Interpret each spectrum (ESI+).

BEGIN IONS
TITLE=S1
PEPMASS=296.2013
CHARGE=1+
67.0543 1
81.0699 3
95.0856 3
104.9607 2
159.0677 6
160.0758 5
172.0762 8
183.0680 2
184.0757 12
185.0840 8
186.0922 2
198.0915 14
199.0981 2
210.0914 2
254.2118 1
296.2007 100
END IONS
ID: Precursor ion composition C20H26NO+; no structure assigned. It comes off at 6.8 min.

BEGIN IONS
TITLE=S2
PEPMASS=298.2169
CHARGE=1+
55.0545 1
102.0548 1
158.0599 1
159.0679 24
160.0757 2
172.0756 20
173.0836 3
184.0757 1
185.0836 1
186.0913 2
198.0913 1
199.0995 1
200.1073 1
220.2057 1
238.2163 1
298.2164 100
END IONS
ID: C20H27NO, [M+H]+: CCCCCCCCC=CCc1cc(=O)c2ccccc2[nH]1 or an isomer (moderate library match). The spectrum does not place double bonds or branches. It comes off at 6.9 min.

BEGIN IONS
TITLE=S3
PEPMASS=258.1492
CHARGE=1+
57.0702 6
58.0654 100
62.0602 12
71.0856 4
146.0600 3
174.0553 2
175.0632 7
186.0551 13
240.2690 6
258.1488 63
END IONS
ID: Ion formula C16H20NO2+; adduct and structure open. (p = 0.99). It comes off at 6.9 min.

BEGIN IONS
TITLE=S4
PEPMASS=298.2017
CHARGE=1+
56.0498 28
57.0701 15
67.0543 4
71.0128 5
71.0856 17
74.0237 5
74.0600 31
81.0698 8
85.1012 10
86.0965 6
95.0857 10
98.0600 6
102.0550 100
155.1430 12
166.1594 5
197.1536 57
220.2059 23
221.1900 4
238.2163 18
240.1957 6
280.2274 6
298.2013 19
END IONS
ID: Level 2: 3-oxo-C12 homoserine lactone | C16H27NO4 | [M+H]+ | CCCCCCCCCC(=O)CC(=O)NC1CCOC1=O. It comes off at 6.8 min.

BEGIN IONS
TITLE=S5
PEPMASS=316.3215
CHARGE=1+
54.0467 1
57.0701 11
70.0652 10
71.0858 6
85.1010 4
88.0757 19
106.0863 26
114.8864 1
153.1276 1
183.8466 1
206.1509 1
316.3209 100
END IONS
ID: Main product ions: 85.1010 C6H13+, 71.0858 C5H11+, 57.0701 C4H9+. Ion formula C19H42NO2+; adduct and structure open. (p = 1.00). It comes off at 6.8 min.

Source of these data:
Organism: Pseudomonas aeruginosa
MS platform: Q Exactive
Strain: isolate VVP3
Medium: Lysogeny Broth (LB)
Extract: ethanol
Health: cystic fibrosis clinical isolate
Material: culture
Data set: P aeruginosa specialized metabolome
